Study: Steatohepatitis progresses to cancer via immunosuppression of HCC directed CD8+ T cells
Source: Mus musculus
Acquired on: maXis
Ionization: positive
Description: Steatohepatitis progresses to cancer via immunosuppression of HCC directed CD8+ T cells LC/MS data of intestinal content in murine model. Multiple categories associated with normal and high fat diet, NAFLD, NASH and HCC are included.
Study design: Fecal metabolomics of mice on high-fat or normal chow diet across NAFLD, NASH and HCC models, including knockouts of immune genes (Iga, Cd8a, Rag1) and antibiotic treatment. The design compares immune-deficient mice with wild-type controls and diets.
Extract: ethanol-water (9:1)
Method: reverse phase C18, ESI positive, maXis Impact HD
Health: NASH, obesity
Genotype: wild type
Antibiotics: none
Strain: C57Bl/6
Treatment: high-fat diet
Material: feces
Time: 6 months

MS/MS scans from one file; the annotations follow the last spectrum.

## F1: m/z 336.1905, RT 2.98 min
strong (>30%): 120.0804 [C8H10N+] 143.1171 [C7H15N2O+] 166.0859 [C9H12NO2+] 171.1121 [C8H15N2O2+] 334.1653
medium (5-30%): 86.0957 [C5H12N+] 99.0180 [C3H3N2O2+] 121.0844 172.1159 185.1590 211.1121 [C15H15O+] 273.2690 277.1465 279.1694 [C15H23N2O3+ (C2H3NO lost)] 334.1983 334.2785 334.6503 336.1866 [C17H26N3O4+ (precursor)]
## F2: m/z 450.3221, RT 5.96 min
strong (>30%): 414.2992 [C26H40NO3+ (2 H2O lost)] 415.3032 432.3080 [C26H42NO4+ (H2O lost)]
medium (5-30%): 109.1025 133.0993 [C10H13+] 135.1112 145.1010 [C11H13+] 185.1320 [C14H17+] 187.1465 [C14H19+] 211.1459 [C16H19+] 215.1804 231.1737 [C16H23O+] 321.2582 [C24H33+] 339.2698 432.2762 434.3103 448.2217 450.3198 [C26H44NO5+ (precursor)]
## F3: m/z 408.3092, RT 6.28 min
strong (>30%): 309.2572 [C23H33+ (CH9NO4 lost)] 355.2625 [C24H35O2+ (2 H2O + NH3 lost)] 373.2726 [C24H37O3+ (H2O + NH3 lost)] 391.2834 [C24H39O4+ (NH3 lost)]
medium (5-30%): 145.1003 149.1328 173.1310 199.1483 201.1629 215.1783 227.1778 245.1519 310.2620 337.2500 [C24H33O+ (H9NO3 lost)] 338.2542 356.2694 374.2769 392.2867
## F4: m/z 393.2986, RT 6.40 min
strong (>30%): 120.0093 357.2759 [C24H37O2+ (2 H2O lost)] 358.2834 [C24H38O2+•] 373.2771 374.2347 391.3416
medium (5-30%): 95.0853 [C7H11+] 123.1160 [C9H15+] 133.1057 147.1152 [C11H15+] 149.1323 [C11H17+] 221.1489 229.1899 339.2680 [C24H35O+ (3 H2O lost)] 355.2666 375.2867 [C24H39O3+ (H2O lost)] 391.2195 391.2871
## F5: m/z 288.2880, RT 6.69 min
strong (>30%): 270.2782 [C17H36NO+ (H2O lost)] 288.2869 [C17H38NO2+ (precursor)]
medium (5-30%): 95.0823 105.0634 109.0974 137.1262 138.9068 146.0309 172.0073 180.0889 227.2556 228.0400 240.2661 [C16H34N+ (CH4O2 lost)] 241.2760 250.2549 267.1266 271.2679 280.1341
## F6: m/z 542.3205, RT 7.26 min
strong (>30%): 104.1069 [C5H14NO+] 184.0721 483.2484 [C23H41NaO7P+ (C3H9N lost)] 542.3217 [C26H50NNaO7P+ (precursor)]
medium (5-30%): 86.0968 [C5H12N+] 124.9993 146.9807 [C2H5NaO4P+] 185.0765 337.2734 [C21H37O3+] 361.2729 [C23H37O3+] 484.2541 526.3257 539.3157 539.8232 540.3146
weak (<5%): 105.1067 498.4925 520.3337
## F7: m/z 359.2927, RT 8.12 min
strong (>30%): 135.1169 [C10H15+] 359.2910 [C24H39O2+ (precursor)]
medium (5-30%): 81.0700 [C6H9+] 95.0850 [C7H11+] 109.1002 [C8H13+] 123.1159 [C9H15+] 133.1018 136.1196 137.1304 149.1317 [C11H17+] 151.1110 [C10H15O+] 163.1470 [C12H19+] 177.1620 [C13H21+] 195.1364 [C12H19O2+] 209.1519 [C13H21O2+] 217.1921 263.2017 323.2635
## F8: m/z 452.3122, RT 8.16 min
strong (>30%): 280.2981 [C19H38N+] 452.3121 [C22H47NO6P+ (precursor)]
medium (5-30%): 281.3021 298.3100 [C19H40NO+]
weak (<5%): 109.1005 142.0243 155.0100 [C3H8O5P+] 162.0206 180.0307 198.0504 299.3133 378.2763 [C19H41NO4P+ (C3H6O2 lost)] 379.2795 409.2704 [C20H42O6P+ (C2H5N lost)] 434.3040 435.3063
## F9: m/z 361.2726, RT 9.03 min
strong (>30%): 361.2734 [C23H37O3+ (precursor)]
medium (5-30%): 79.0544 [C6H7+] 81.0696 [C6H9+] 91.0535 [C7H7+] 93.0699 [C7H9+] 95.0858 [C7H11+] 109.1014 [C8H13+] 117.0692 [C9H9+] 119.0868 121.0996 [C9H13+] 129.0560 131.0799 133.1004 [C10H13+] 171.1149 [C13H15+] 268.3007
weak (<5%): 77.0388 [C6H5+] 105.0697 [C8H9+] 203.1795 [C15H23+]
## F10: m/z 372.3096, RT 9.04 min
strong (>30%): 245.2241 [C18H29+] 263.2350 [C18H31O+] 337.2726 [C21H37O3+ (H2O + NH3 lost)]
medium (5-30%): 81.0703 [C6H9+] 95.0853 [C7H11+] 109.1008 [C8H13+] 121.0999 [C9H13+] 123.1155 [C9H15+] 133.1007 [C10H13+] 147.1149 [C11H15+] 161.1315 [C12H17+] 163.1469 [C12H19+] 246.2283 264.2391 337.2028 338.2758 355.2829 370.2761
## F11: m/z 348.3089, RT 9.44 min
strong (>30%): 239.2352 [C16H31O+] 313.2735 [C19H37O3+ (H2O + NH3 lost)] 331.2817 [C19H39O4+ (NH3 lost)]
medium (5-30%): 85.1019 [C6H13+] 95.0857 [C7H11+] 109.1004 [C8H13+] 112.0275 223.0471 231.1430 240.2363 257.2451 [C16H33O2+ (C3H9NO2 lost)] 295.1946 314.2762 331.2130 332.2839
weak (<5%): 81.0699 [C6H9+] 83.0847 [C6H11+] 313.2043
## F12: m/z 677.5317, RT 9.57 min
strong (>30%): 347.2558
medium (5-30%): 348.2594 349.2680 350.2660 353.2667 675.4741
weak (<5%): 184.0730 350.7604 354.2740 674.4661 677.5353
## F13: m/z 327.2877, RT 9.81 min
strong (>30%): 245.2239 [C18H29+ (C2H10O3 lost)] 263.2358 [C18H31O+ (C2H8O2 lost)] 309.2757 [C20H37O2+ (H2O lost)]
medium (5-30%): 81.0695 83.0853 [C6H11+] 95.0854 [C7H11+] 97.1017 [C7H13+] 119.0840 [C9H11+] 135.1146 161.1310 [C12H17+] 165.1266 165.1626 [C12H21+] 179.1790 [C13H23+] 185.1543 246.2266 264.2406 310.2790 327.2880 [C20H39O3+ (precursor)]
## F14: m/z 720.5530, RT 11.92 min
strong (>30%): 184.0720 [C5H15NO4P+] 577.5180 [C37H69O4+]
medium (5-30%): 185.0754 578.5219 579.5272 718.5383 720.5502 [C39H79NO8P+ (precursor)]
weak (<5%): 86.0958 124.9983 717.5323 718.8183
## F15: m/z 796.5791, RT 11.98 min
strong (>30%): 184.0718 [C5H15NO4P+]
medium (5-30%): 124.9993 [C2H6O4P+] 185.0757 792.5870 794.5770 796.5824 [C45H83NO8P+ (precursor)]
weak (<5%): 164.0071 653.5803 655.5875 793.6019
## F16: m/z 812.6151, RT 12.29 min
strong (>30%): 184.0722 [C5H15NO4P+]
medium (5-30%): 185.0768 810.6026 812.6179 [C46H87NO8P+ (precursor)]
weak (<5%): 124.9973
## F17: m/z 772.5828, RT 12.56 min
strong (>30%): 184.0720 [C5H15NO4P+]
medium (5-30%): 185.0739 768.5834 769.5875 770.5878 772.5878 [C43H83NO8P+ (precursor)]
weak (<5%): 124.9978 164.0065 385.2690 611.5291 629.5538 731.5067
## F18: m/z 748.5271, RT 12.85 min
strong (>30%): 184.0720 [C5H15NO4P+]
medium (5-30%): 95.0816 101.0716 164.0057 185.0728 359.2555 [C23H35O3+] 361.2798 388.2660 390.2703 584.5539 [C40H72O2+•] 604.5494 605.5424 607.5129 744.5852 745.5303 745.5928 746.5734 748.5212 [C43H75NO7P+ (precursor)]
## F19: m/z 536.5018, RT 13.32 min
strong (>30%): 264.2675 [C18H34N+] 536.4997 [C34H66NO3+ (precursor)]
medium (5-30%): 252.2672 [C17H34N+] 265.2733 282.2120 282.2753 302.2686 [C17H36NO3+] 506.4875 [C33H64NO2+ (CH2O lost)] 518.4958 519.4635 533.4578
weak (<5%): 105.0707 173.0868 221.2238 [C16H29+] 252.1696 254.2433 280.2661 525.2719
## F20: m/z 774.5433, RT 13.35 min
strong (>30%): 184.0731 [C5H15NO4P+] 385.2730 [C25H37O3+] 390.2728 [C20H41NO4P+] 774.5447 [C45H77NO7P+ (precursor)]
medium (5-30%): 117.0696 [C9H9+] 121.0989 124.9977 133.1007 [C10H13+] 386.2753 633.5172 634.5269 [C39H73NO3P+] 770.5023 770.6078 771.5104 771.5419 771.6198 772.5157 772.5735
## F21: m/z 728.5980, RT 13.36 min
strong (>30%): 184.0730 264.2690 [C18H34N+] 339.2848 548.5443 710.5958 725.5546
medium (5-30%): 124.9976 252.2702 265.2693 282.2790 [C18H36NO+] 542.4938 549.5303 588.5338 666.4840 667.4825 685.4393 711.5932 726.5604
## F22: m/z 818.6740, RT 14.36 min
strong (>30%): 282.2777 [C18H36NO+] 638.6092 [C40H80NO4+] 656.6166 [C40H82NO5+] 657.6241
medium (5-30%): 184.0710 [C9H12O4+•] 252.2679 [C17H34N+] 264.2676 [C18H34N+] 265.2588 283.2788 300.2875 [C18H38NO2+] 318.3039 620.5887 639.6111 658.6286 751.5798 814.5292 815.6263 818.6659 [C46H92NO10+ (precursor)]

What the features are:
F1 (336.1905): Ion C17H26N3O4+, likely [M+H]+ of C17H25N3O4; structure open.
Structure candidates for C17H25N3O4 [M+H]+, most likely first: 30% Gly-Leu-Phe, CC(C)CC(NC(=O)CN)C(=O)NC(Cc1ccccc1)C(=O)O; 7% Gly-Ile-Phe, CCC(C)C(NC(=O)CN)C(=O)NC(Cc1ccccc1)C(=O)O; 63% other
F2 (450.3221): glycodeoxycholic acid, CC(CCC(=O)NCC(=O)O)C1CCC2C3CCC4CC(O)CCC4(C)C3CC(O)C12C or a close isomer (C26H43NO5, [M+H]+). Class: Steroids and steroid derivatives.
Structure candidates for C26H43NO5 [M+H]+, most likely first: 46% glycodeoxycholic acid, CC(CCC(=O)NCC(=O)O)C1CCC2C3CCC4CC(O)CCC4(C)C3CC(O)C12C; 6% Glycoursodeoxycholic acid, CC(CCC(=O)NCC(=O)O)C1CCC2C3C(O)CC4CC(O)CCC4(C)C3CCC12C; 48% other
F3 (408.3092): C24H38O4, [M+NH4]+: 12-Ketolithocholic acid or an isomer (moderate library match). CC(CCC(=O)O)C1CCC2C3CCC4CC(O)CCC4(C)C3CC(=O)C12C. Class: Steroids and steroid derivatives.
F4 (393.2986): Ion formula C24H41O4+; adduct and structure open.
F5 (288.2880): Ion formula C17H38NO2+; adduct and structure open.
F6 (542.3205): Ion formula C26H50NNaO7P+; adduct and structure open. Class: Glycerophospholipids.
F7 (359.2927): Ion formula C24H39O2+; adduct and structure open. Class: Steroids and steroid derivatives.
Structure candidates, most likely first: 13% 5beta-Chol-2-en-24-oic Acid, CC(CCC(=O)O)C1CCC2C3CCC4CC=CCC4(C)C3CCC12C as [M+H]+; 4% Lithocholic acid, CC(CCC(=O)O)C1CCC2C3CCC4CC(O)CCC4(C)C3CCC12C as [M+H-H2O]+; 83% other
F8 (452.3122): Ion formula C22H47NO6P+; adduct and structure open.
F9 (361.2726): Ion C23H37O3+, likely [M+H]+ of C23H36O3; structure open. Class: Fatty Acyls.
Structure candidates for C23H36O3 [M+H]+, most likely first: 17% O-Arachidonoyl Glycidol, CCCCCC=CCC=CCC=CCC=CCCCC(=O)OCC1CO1; 83% other
F10 (372.3096): [M+NH4]+ of C21H38O4. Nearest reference: MG 18:2; the fit is partial. The chain is known only by its carbons and double bonds. Belongs to monoacylglycerol.
F11 (348.3089): C19H38O4, [M+NH4]+: MG 16:0 or an isomer (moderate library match). (monoacylglycerol)
F12 (677.5317): Unassigned.
F13 (327.2877): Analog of MG 18:2; mass difference -27.9949, -CO. Likely C20H38O3, observed as [M+H]+. The scaffold is a hypothesis.
F14 (720.5530): Ion formula C39H79NO8P+; adduct and structure open. Class: Glycerophospholipids.
F15 (796.5791): Ion formula C45H83NO8P+; adduct and structure open. Class: Glycerophospholipids.
F16 (812.6151): [M+H]+ of PC 38:3, C46H86NO8P (rule-based lipid annotation). Sum composition; the individual chains are not resolved.
F17 (772.5828): Ion formula C43H83NO8P+; adduct and structure open. Class: Glycerophospholipids.
F18 (748.5271): Tentative composition C43H75NO7P+. Class: Glycerophospholipids.
F19 (536.5018): Level 3: Cer 18:1;O2/16:1 | C34H65NO3 | [M+H]+.
F20 (774.5433): Ion formula C45H77NO7P+; adduct and structure open. Class: Glycerophospholipids.
F21 (728.5980): [M+H]+ of HexCer 18:1;O2/18:0, C42H81NO8 (rule-based lipid annotation). Double-bond positions are not determined.
F22 (818.6740): Ion C46H92NO10+, likely [M+H]+ of C46H91NO10; structure open. Class: Sphingolipids.
